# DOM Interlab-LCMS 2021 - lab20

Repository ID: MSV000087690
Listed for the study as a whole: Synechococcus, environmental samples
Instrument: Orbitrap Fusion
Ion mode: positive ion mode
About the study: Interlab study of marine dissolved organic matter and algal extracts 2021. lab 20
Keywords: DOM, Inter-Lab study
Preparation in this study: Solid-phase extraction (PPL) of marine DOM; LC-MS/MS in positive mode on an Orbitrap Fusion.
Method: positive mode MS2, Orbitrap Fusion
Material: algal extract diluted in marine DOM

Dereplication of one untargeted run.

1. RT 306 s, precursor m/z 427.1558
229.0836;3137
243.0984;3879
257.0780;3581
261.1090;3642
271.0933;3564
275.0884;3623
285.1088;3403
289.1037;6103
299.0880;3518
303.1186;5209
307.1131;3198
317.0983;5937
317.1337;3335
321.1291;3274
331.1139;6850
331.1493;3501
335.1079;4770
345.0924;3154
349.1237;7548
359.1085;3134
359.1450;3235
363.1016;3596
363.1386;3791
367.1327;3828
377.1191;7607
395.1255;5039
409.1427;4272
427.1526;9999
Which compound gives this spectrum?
Ion C20H27O10+, likely [M+H]+ of C20H26O10; structure open. (p = 0.97).
Peaks: m/z 229.0836 C14H13O3+ (loss of C6H14O7) | m/z 243.0984 C15H15O3+ (loss of C5H12O7) | m/z 261.1090 C15H17O4+ (loss of C5H10O6) | m/z 275.0884 C15H15O5+ (loss of C5H12O5) | m/z 285.1088 C17H17O4+ (loss of C3H10O6) | m/z 289.1037 C16H17O5+ (loss of C4H10O5) | m/z 299.0880 C17H15O5+ (loss of C3H12O5) | m/z 303.1186 C17H19O5+ (loss of C3H8O5) | m/z 307.1131 C16H19O6+ (loss of C4H8O4) | m/z 317.0983 C17H17O6+ (loss of C3H10O4) | m/z 317.1337 C18H21O5+ (loss of C2H6O5) | m/z 321.1291 C17H21O6+ (loss of C3H6O4) | m/z 331.1139 C18H19O6+ (loss of C2H8O4) | m/z 331.1493 C19H23O5+ (loss of CH4O5) | m/z 335.1079 C17H19O7+ (loss of C3H8O3) | m/z 345.0924 C18H17O7+ (loss of C2H10O3) | m/z 349.1237 C18H21O7+ (loss of C2H6O3) | m/z 359.1085 C19H19O7+ (loss of CH8O3) | m/z 363.1386 C19H23O7+ (loss of CH2O2 + H2O) | m/z 377.1191 C19H21O8+ (loss of CH6O2) | m/z 427.1526 C20H27O10+ precursor

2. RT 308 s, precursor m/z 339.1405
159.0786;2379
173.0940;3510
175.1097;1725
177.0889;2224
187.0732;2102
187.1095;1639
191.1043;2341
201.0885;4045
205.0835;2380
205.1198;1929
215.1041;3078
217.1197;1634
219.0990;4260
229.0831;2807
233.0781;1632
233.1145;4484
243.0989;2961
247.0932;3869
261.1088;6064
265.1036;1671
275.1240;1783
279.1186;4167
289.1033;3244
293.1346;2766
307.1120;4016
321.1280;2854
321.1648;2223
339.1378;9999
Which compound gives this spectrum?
Unassigned.

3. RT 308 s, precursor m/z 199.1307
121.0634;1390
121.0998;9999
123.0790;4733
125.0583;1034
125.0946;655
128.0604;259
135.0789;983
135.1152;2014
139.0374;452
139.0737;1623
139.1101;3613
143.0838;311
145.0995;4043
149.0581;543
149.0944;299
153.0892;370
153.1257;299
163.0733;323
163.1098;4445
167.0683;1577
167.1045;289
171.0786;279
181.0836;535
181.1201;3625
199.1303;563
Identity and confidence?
Composition C11H19O3+; not identified further. (p = 1.00).
Peaks: m/z 121.0634 C8H9O+ (loss of C3H10O2) | m/z 121.0998 C9H13+ (loss of C2H6O3) | m/z 123.0790 C8H11O+ (loss of C3H8O2) | m/z 125.0583 C7H9O2+ (loss of C4H10O) | m/z 125.0946 C8H13O+ (loss of C3H6O2) | m/z 135.0789 C9H11O+ (loss of C2H8O2) | m/z 135.1152 C10H15+ (loss of CH2O2 + H2O) | m/z 139.0737 C8H11O2+ (loss of C3H8O) | m/z 139.1101 C9H15O+ (loss of C2H4O2) | m/z 145.0995 C11H13+ (loss of 3 H2O) | m/z 163.1098 C11H15O+ (loss of 2 H2O) | m/z 181.1201 C11H17O2+ (loss of H2O) | m/z 199.1303 C11H19O3+ precursor

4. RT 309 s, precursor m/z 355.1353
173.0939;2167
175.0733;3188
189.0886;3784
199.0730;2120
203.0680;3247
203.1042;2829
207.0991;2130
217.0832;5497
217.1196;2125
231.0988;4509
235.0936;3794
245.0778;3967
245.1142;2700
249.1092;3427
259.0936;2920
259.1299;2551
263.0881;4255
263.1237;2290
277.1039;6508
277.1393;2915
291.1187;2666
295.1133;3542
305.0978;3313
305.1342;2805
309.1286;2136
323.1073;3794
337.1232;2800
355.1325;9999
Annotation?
Ion C17H23O8+, likely [M+H]+ of C17H22O8; structure open. (p = 0.95).
Peaks: m/z 173.0939 C12H13O+ (loss of C5H10O7) | m/z 175.0733 C11H11O2+ (loss of C6H12O6) | m/z 189.0886 C12H13O2+ (loss of C5H10O6) | m/z 203.0680 C12H11O3+ (loss of C5H12O5) | m/z 203.1042 C13H15O2+ (loss of C4H8O6) | m/z 207.0991 C12H15O3+ (loss of C5H8O5) | m/z 217.0832 C13H13O3+ (loss of C4H10O5) | m/z 217.1196 C14H17O2+ (loss of C3H6O6) | m/z 231.0988 C14H15O3+ (loss of C3H8O5) | m/z 235.0936 C13H15O4+ (loss of C4H8O4) | m/z 245.0778 C14H13O4+ (loss of C3H10O4) | m/z 245.1142 C15H17O3+ (loss of C2H6O5) | m/z 249.1092 C14H17O4+ (loss of C3H6O4) | m/z 259.0936 C15H15O4+ (loss of C2H8O4) | m/z 259.1299 C16H19O3+ (loss of CH4O5) | m/z 263.0881 C14H15O5+ (loss of C3H8O3) | m/z 263.1237 C15H19O4+ (loss of C2H4O4) | m/z 277.1039 C15H17O5+ (loss of C2H6O3) | m/z 277.1393 C16H21O4+ (loss of CH2O4) | m/z 291.1187 C16H19O5+ (loss of CH2O2 + H2O) | m/z 295.1133 C15H19O6+ (loss of C2H4O2) | m/z 305.0978 C16H17O6+ (loss of CH6O2) | m/z 309.1286 C16H21O6+ (loss of CH2O2) | m/z 337.1232 C17H21O7+ (loss of H2O) | m/z 355.1325 C17H23O8+ precursor

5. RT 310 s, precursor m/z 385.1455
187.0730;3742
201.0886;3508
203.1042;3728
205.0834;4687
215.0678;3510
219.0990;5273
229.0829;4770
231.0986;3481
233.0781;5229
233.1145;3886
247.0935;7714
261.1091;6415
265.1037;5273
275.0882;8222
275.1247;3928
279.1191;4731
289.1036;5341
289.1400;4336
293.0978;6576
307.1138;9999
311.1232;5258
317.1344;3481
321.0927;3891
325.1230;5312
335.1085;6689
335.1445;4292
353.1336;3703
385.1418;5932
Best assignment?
No annotation.

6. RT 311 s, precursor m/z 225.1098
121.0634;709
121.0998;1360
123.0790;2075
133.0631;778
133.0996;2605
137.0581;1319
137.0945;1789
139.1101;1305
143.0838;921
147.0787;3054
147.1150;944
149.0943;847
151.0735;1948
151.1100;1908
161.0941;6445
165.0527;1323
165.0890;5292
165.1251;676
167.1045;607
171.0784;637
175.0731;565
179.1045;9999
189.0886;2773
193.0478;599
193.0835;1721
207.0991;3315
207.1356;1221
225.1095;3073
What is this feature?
Ion C12H17O4+, likely [M+H]+ of C12H16O4; structure open. (p = 0.86).
Peaks: m/z 121.0634 C8H9O+ (loss of C4H8O3) | m/z 121.0998 C9H13+ (loss of C3H4O4) | m/z 123.0790 C8H11O+ (loss of C4H6O3) | m/z 133.0631 C9H9O+ (loss of C3H8O3) | m/z 133.0996 C10H13+ (loss of C2H4O4) | m/z 137.0581 C8H9O2+ (loss of C4H8O2) | m/z 137.0945 C9H13O+ (loss of C3H4O3) | m/z 139.1101 C9H15O+ (loss of C3H2O3) | m/z 143.0838 C11H11+ (loss of CH6O4) | m/z 147.0787 C10H11O+ (loss of C2H6O3) | m/z 147.1150 C11H15+ (loss of CH2O4) | m/z 149.0943 C10H13O+ (loss of C2H4O3) | m/z 151.0735 C9H11O2+ (loss of C3H6O2) | m/z 151.1100 C10H15O+ (loss of C2H2O3) | m/z 161.0941 C11H13O+ (loss of CH2O2 + H2O) | m/z 165.0527 C9H9O3+ (loss of C3H8O) | m/z 165.0890 C10H13O2+ (loss of C2H4O2) | m/z 167.1045 C10H15O2+ (loss of C2H2O2) | m/z 171.0784 C12H11O+ (loss of 3 H2O) | m/z 175.0731 C11H11O2+ (loss of CH6O2) | m/z 179.1045 C11H15O2+ (loss of CH2O2) | m/z 189.0886 C12H13O2+ (loss of 2 H2O) | m/z 193.0835 C11H13O3+ (loss of CH4O) | m/z 207.0991 C12H15O3+ (loss of H2O) | m/z 225.1095 C12H17O4+ precursor

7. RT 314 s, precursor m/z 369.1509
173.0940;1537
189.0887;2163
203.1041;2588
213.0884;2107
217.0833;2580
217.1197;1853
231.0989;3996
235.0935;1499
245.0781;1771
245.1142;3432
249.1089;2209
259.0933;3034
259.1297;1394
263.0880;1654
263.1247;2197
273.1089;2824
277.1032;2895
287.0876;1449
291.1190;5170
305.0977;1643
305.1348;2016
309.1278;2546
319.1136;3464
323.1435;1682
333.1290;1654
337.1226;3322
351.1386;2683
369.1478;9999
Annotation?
Unassigned.

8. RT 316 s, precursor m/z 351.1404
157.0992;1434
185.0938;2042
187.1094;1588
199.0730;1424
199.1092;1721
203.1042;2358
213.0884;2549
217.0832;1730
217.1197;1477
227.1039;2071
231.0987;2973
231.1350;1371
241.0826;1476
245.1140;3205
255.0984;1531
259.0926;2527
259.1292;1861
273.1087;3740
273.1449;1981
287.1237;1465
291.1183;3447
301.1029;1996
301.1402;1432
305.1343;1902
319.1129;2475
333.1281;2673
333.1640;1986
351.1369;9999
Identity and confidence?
Not annotated.

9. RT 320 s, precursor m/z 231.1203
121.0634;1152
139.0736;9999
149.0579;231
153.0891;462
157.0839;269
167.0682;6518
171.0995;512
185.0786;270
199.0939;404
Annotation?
Ion C11H19O5+, likely [M+H]+ of C11H18O5; structure open. (p = 0.98).
Peaks: m/z 121.0634 C8H9O+ (loss of C3H10O4) | m/z 139.0736 C8H11O2+ (loss of C3H8O3) | m/z 153.0891 C9H13O2+ (loss of C2H6O3) | m/z 167.0682 C9H11O3+ (loss of C2H8O2) | m/z 171.0995 C9H15O3+ (loss of C2H4O2) | m/z 199.0939 C10H15O4+ (loss of CH4O)
Ranked candidates for C11H18O5 [M+H]+: dimethyl 4-oxononanedioate, COC(=O)CCCCC(=O)CCC(=O)OC (0.18) | something else (0.82)

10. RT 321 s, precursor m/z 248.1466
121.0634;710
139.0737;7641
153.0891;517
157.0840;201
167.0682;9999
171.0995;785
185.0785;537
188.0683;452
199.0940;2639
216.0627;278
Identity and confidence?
Ion C11H22NO5+, likely [M+NH4]+ of C11H18O5; structure open. Likely class: Keto acids and derivatives. (p = 0.98).
Peaks: m/z 121.0634 C8H9O+ (loss of C3H13NO4) | m/z 139.0737 C8H11O2+ (loss of C3H11NO3) | m/z 153.0891 C9H13O2+ (loss of C2H9NO3) | m/z 167.0682 C9H11O3+ (loss of C2H11NO2) | m/z 171.0995 C9H15O3+ (loss of C2H7NO2) | m/z 185.0785 C9H13O4+ (loss of C2H9NO) | m/z 199.0940 C10H15O4+ (loss of CH7NO)

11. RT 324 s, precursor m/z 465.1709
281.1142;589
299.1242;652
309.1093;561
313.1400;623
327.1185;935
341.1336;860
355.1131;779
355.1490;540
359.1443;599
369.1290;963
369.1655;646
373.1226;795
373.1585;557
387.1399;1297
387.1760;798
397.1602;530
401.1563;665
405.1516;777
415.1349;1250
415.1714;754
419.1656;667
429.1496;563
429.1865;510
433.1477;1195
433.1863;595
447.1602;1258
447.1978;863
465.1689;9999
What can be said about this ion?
Tentative composition C23H29O10+. (p = 0.88).
Peaks: m/z 281.1142 C18H17O3+ (loss of C5H12O7) | m/z 299.1242 C18H19O4+ (loss of C5H10O6) | m/z 313.1400 C19H21O4+ (loss of C4H8O6) | m/z 327.1185 C19H19O5+ (loss of C4H10O5) | m/z 341.1336 C20H21O5+ (loss of C3H8O5) | m/z 355.1131 C20H19O6+ (loss of C3H10O4) | m/z 355.1490 C21H23O5+ (loss of C2H6O5) | m/z 359.1443 C20H23O6+ (loss of C3H6O4) | m/z 369.1290 C21H21O6+ (loss of C2H8O4) | m/z 369.1655 C22H25O5+ (loss of CH4O5) | m/z 373.1226 C20H21O7+ (loss of C3H8O3) | m/z 387.1399 C21H23O7+ (loss of C2H6O3) | m/z 387.1760 C22H27O6+ (loss of CH2O4) | m/z 415.1349 C22H23O8+ (loss of CH6O2) | m/z 419.1656 C22H27O8+ (loss of CH2O2) | m/z 429.1496 C23H25O8+ (loss of 2 H2O) | m/z 447.1602 C23H27O9+ (loss of H2O) | m/z 465.1689 C23H29O10+ precursor

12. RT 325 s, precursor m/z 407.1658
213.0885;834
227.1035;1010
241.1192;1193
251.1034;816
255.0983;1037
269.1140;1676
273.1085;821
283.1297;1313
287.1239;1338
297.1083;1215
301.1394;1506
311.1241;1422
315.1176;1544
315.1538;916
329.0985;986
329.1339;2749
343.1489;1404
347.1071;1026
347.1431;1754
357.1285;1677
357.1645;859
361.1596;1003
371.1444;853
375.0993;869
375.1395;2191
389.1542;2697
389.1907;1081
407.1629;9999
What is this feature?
Tentative composition C21H27O8+. (p = 0.88).
Peaks: m/z 213.0885 C14H13O2+ (loss of C7H14O6) | m/z 227.1035 C15H15O2+ (loss of C6H12O6) | m/z 241.1192 C16H17O2+ (loss of C5H10O6) | m/z 255.0983 C16H15O3+ (loss of C5H12O5) | m/z 269.1140 C17H17O3+ (loss of C4H10O5) | m/z 273.1085 C16H17O4+ (loss of C5H10O4) | m/z 283.1297 C18H19O3+ (loss of C3H8O5) | m/z 287.1239 C17H19O4+ (loss of C4H8O4) | m/z 297.1083 C18H17O4+ (loss of C3H10O4) | m/z 301.1394 C18H21O4+ (loss of C3H6O4) | m/z 311.1241 C19H19O4+ (loss of C2H8O4) | m/z 329.0985 C18H17O6+ (loss of C3H10O2) | m/z 329.1339 C19H21O5+ (loss of C2H6O3) | m/z 343.1489 C20H23O5+ (loss of CH2O2 + H2O) | m/z 357.1285 C20H21O6+ (loss of CH6O2) | m/z 361.1596 C20H25O6+ (loss of CH2O2) | m/z 371.1444 C21H23O6+ (loss of 2 H2O) | m/z 375.1395 C20H23O7+ (loss of CH4O) | m/z 389.1542 C21H25O7+ (loss of H2O) | m/z 407.1629 C21H27O8+ precursor

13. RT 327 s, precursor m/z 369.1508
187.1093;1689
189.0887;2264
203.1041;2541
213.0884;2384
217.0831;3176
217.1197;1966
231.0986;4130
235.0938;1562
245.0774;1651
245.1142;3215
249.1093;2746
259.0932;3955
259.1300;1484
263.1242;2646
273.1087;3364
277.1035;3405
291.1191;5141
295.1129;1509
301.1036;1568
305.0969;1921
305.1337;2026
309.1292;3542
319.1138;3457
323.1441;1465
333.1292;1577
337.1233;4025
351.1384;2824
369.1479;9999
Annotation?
Unassigned.

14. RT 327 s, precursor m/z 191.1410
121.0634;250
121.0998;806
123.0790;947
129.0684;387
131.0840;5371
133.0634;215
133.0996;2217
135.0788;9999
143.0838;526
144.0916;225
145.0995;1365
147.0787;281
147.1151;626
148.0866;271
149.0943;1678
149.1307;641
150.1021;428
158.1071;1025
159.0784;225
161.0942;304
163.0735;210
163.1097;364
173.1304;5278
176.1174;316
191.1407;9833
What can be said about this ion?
Composition C13H19O+; not identified further. (p = 1.00).
Peaks: m/z 121.0998 C9H13+ (loss of C4H6O) | m/z 123.0790 C8H11O+ (loss of C5H8) | m/z 131.0840 C10H11+ (loss of C3H8O) | m/z 133.0996 C10H13+ (loss of C3H6O) | m/z 135.0788 C9H11O+ (loss of C4H8) | m/z 143.0838 C11H11+ (loss of C2H8O) | m/z 145.0995 C11H13+ (loss of C2H6O) | m/z 147.1151 C11H15+ (loss of C2H4O) | m/z 149.0943 C10H13O+ (loss of C3H6) | m/z 149.1307 C11H17+ (loss of C2H2O) | m/z 158.1071 C12H14+• | m/z 173.1304 C13H17+ (loss of H2O) | m/z 191.1407 C13H19O+ precursor

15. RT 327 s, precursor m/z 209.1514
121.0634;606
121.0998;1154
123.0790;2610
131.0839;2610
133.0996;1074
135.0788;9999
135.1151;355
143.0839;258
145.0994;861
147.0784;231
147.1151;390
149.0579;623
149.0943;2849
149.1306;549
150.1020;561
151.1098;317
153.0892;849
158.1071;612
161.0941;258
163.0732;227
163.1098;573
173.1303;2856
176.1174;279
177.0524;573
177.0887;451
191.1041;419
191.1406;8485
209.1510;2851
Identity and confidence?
Ion C13H21O2+, likely [M+H]+ of C13H20O2; structure open. (p = 0.80).
Peaks: m/z 121.0634 C8H9O+ (loss of C5H12O) | m/z 121.0998 C9H13+ (loss of C4H8O2) | m/z 123.0790 C8H11O+ (loss of C5H10O) | m/z 131.0839 C10H11+ (loss of C3H10O2) | m/z 133.0996 C10H13+ (loss of C3H8O2) | m/z 135.0788 C9H11O+ (loss of C4H10O) | m/z 145.0994 C11H13+ (loss of C2H8O2) | m/z 149.0943 C10H13O+ (loss of C3H8O) | m/z 149.1306 C11H17+ (loss of C2H4O2) | m/z 153.0892 C9H13O2+ (loss of C4H8) | m/z 163.1098 C11H15O+ (loss of C2H6O) | m/z 173.1303 C13H17+ (loss of 2 H2O) | m/z 191.1406 C13H19O+ (loss of H2O) | m/z 209.1510 C13H21O2+ precursor
Ranked candidates for C13H20O2 [M+H]+: CC1=CC(=O)CC(C)(C)C1=CCC(C)O (0.10) | something else (0.90)

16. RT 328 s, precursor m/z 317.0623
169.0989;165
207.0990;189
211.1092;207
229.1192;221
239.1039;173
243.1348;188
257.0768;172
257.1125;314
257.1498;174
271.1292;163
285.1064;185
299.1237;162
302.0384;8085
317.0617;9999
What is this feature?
Composition C16H13O7+; not identified further. Likely class: Flavonoids. (p = 1.00).
Peaks: m/z 302.0384 C15H10O7+• | m/z 317.0617 C16H13O7+ precursor

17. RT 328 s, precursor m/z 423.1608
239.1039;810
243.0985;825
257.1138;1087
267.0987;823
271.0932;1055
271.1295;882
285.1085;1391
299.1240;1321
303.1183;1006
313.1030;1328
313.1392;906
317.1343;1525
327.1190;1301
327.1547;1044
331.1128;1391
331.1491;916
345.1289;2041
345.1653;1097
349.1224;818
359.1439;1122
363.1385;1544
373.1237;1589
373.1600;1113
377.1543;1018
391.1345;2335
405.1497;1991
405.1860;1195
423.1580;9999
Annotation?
Composition C21H27O9+; not identified further. (p = 1.00).
Peaks: m/z 239.1039 C16H15O2+ (loss of C5H12O7) | m/z 243.0985 C15H15O3+ (loss of C6H12O6) | m/z 257.1138 C16H17O3+ (loss of C5H10O6) | m/z 271.0932 C16H15O4+ (loss of C5H12O5) | m/z 271.1295 C17H19O3+ (loss of C4H8O6) | m/z 285.1085 C17H17O4+ (loss of C4H10O5) | m/z 299.1240 C18H19O4+ (loss of C3H8O5) | m/z 303.1183 C17H19O5+ (loss of C4H8O4) | m/z 313.1030 C18H17O5+ (loss of C3H10O4) | m/z 313.1392 C19H21O4+ (loss of C2H6O5) | m/z 317.1343 C18H21O5+ (loss of C3H6O4) | m/z 327.1190 C19H19O5+ (loss of C2H8O4) | m/z 327.1547 C20H23O4+ (loss of CH4O5) | m/z 331.1128 C18H19O6+ (loss of C3H8O3) | m/z 331.1491 C19H23O5+ (loss of C2H4O4) | m/z 345.1289 C19H21O6+ (loss of C2H6O3) | m/z 345.1653 C20H25O5+ (loss of CH2O4) | m/z 359.1439 C20H23O6+ (loss of CH2O2 + H2O) | m/z 363.1385 C19H23O7+ (loss of C2H4O2) | m/z 373.1237 C20H21O7+ (loss of CH6O2) | m/z 377.1543 C20H25O7+ (loss of CH2O2) | m/z 391.1345 C20H23O8+ (loss of CH4O) | m/z 405.1497 C21H25O8+ (loss of H2O) | m/z 423.1580 C21H27O9+ precursor

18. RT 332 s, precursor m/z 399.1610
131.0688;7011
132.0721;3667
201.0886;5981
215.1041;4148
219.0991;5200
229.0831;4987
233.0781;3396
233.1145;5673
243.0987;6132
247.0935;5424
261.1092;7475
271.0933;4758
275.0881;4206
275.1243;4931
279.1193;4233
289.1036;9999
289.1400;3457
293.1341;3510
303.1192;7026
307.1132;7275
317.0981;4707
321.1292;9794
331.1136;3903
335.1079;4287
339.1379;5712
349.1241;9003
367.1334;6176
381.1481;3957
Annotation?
Ion C19H27O9+, likely [M+H]+ of C19H26O9; structure open. (p = 0.97).
Peaks: m/z 131.0688 C6H11O3+ | m/z 201.0886 C13H13O2+ (loss of C6H14O7) | m/z 215.1041 C14H15O2+ (loss of C5H12O7) | m/z 219.0991 C13H15O3+ (loss of C6H12O6) | m/z 233.0781 C13H13O4+ (loss of C6H14O5) | m/z 233.1145 C14H17O3+ (loss of C5H10O6) | m/z 247.0935 C14H15O4+ (loss of C5H12O5) | m/z 261.1092 C15H17O4+ (loss of C4H10O5) | m/z 271.0933 C16H15O4+ (loss of C3H12O5) | m/z 275.1243 C16H19O4+ (loss of C3H8O5) | m/z 279.1193 C15H19O5+ (loss of C4H8O4) | m/z 289.1036 C16H17O5+ (loss of C3H10O4) | m/z 289.1400 C17H21O4+ (loss of C2H6O5) | m/z 293.1341 C16H21O5+ (loss of C3H6O4) | m/z 303.1192 C17H19O5+ (loss of C2H8O4) | m/z 307.1132 C16H19O6+ (loss of C3H8O3) | m/z 317.0981 C17H17O6+ (loss of C2H10O3) | m/z 321.1292 C17H21O6+ (loss of C2H6O3) | m/z 331.1136 C18H19O6+ (loss of CH8O3) | m/z 335.1079 C17H19O7+ (loss of C2H8O2) | m/z 349.1241 C18H21O7+ (loss of CH6O2) | m/z 367.1334 C18H23O8+ (loss of CH4O)

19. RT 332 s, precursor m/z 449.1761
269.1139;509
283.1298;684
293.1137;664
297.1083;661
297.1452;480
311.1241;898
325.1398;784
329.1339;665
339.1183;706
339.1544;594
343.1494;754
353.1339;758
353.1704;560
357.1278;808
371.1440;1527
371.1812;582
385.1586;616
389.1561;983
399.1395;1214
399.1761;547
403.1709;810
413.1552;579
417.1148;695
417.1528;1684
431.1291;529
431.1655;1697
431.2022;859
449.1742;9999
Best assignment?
Composition C23H29O9+; not identified further. (p = 0.99).
Peaks: m/z 269.1139 C17H17O3+ (loss of C6H12O6) | m/z 283.1298 C18H19O3+ (loss of C5H10O6) | m/z 297.1083 C18H17O4+ (loss of C5H12O5) | m/z 297.1452 C19H21O3+ (loss of C4H8O6) | m/z 311.1241 C19H19O4+ (loss of C4H10O5) | m/z 325.1398 C20H21O4+ (loss of C3H8O5) | m/z 329.1339 C19H21O5+ (loss of C4H8O4) | m/z 339.1183 C20H19O5+ (loss of C3H10O4) | m/z 339.1544 C21H23O4+ (loss of C2H6O5) | m/z 343.1494 C20H23O5+ (loss of C3H6O4) | m/z 353.1339 C21H21O5+ (loss of C2H8O4) | m/z 353.1704 C22H25O4+ (loss of CH4O5) | m/z 371.1440 C21H23O6+ (loss of C2H6O3) | m/z 371.1812 C22H27O5+ (loss of CH2O4) | m/z 389.1561 C21H25O7+ (loss of C2H4O2) | m/z 399.1395 C22H23O7+ (loss of CH6O2) | m/z 403.1709 C22H27O7+ (loss of CH2O2) | m/z 413.1552 C23H25O7+ (loss of 2 H2O) | m/z 431.1655 C23H27O8+ (loss of H2O) | m/z 449.1742 C23H29O9+ precursor

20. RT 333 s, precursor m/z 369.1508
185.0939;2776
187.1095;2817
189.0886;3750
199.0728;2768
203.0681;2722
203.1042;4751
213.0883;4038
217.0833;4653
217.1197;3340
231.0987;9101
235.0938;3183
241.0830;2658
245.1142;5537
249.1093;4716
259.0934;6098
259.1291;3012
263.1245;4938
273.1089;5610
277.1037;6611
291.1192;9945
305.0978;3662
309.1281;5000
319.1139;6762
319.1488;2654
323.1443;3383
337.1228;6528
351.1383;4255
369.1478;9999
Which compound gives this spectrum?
Unknown.

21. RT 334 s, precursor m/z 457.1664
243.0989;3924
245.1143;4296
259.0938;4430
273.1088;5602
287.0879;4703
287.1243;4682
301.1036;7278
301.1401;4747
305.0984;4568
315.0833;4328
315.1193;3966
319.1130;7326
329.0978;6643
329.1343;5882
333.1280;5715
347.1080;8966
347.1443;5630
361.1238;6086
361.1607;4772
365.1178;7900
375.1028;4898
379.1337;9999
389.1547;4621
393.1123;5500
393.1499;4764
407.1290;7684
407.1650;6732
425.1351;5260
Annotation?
Ion C21H29O11+, likely [M+H]+ of C21H28O11; structure open. (p = 0.86).
Peaks: m/z 243.0989 C15H15O3+ | m/z 245.1143 C15H17O3+ | m/z 259.0938 C15H15O4+ (loss of C6H14O7) | m/z 273.1088 C16H17O4+ (loss of C5H12O7) | m/z 287.1243 C17H19O4+ (loss of C4H10O7) | m/z 301.1401 C18H21O4+ (loss of C3H8O7) | m/z 305.0984 C16H17O6+ (loss of C5H12O5) | m/z 315.1193 C18H19O5+ (loss of C3H10O6) | m/z 319.1130 C17H19O6+ (loss of C4H10O5) | m/z 329.0978 C18H17O6+ (loss of C3H12O5) | m/z 329.1343 C19H21O5+ (loss of C2H8O6) | m/z 347.1080 C18H19O7+ (loss of C3H10O4) | m/z 347.1443 C19H23O6+ (loss of C2H6O5) | m/z 361.1238 C19H21O7+ (loss of C2H8O4) | m/z 361.1607 C20H25O6+ (loss of CH4O5) | m/z 365.1178 C18H21O8+ (loss of C3H8O3) | m/z 375.1028 C19H19O8+ (loss of C2H10O3) | m/z 379.1337 C19H23O8+ (loss of C2H6O3) | m/z 393.1123 C19H21O9+ (loss of C2H8O2) | m/z 393.1499 C20H25O8+ (loss of CH2O2 + H2O) | m/z 407.1290 C20H23O9+ (loss of CH6O2)

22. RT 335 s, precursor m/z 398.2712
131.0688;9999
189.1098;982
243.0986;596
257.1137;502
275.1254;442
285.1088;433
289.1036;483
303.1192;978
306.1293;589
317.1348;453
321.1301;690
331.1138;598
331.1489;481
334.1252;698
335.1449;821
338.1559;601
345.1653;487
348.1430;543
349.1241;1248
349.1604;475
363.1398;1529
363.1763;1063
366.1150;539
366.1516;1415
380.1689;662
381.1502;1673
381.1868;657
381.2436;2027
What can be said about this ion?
Ion C18H40NO8+, likely [M+NH4]+ of C18H36O8; structure open. Likely class: Organooxygen compounds. (p = 0.96).
Peaks: m/z 131.0688 C6H11O3+ | m/z 189.1098 C9H17O4+ | m/z 381.2436 C18H37O8+ (loss of NH3)
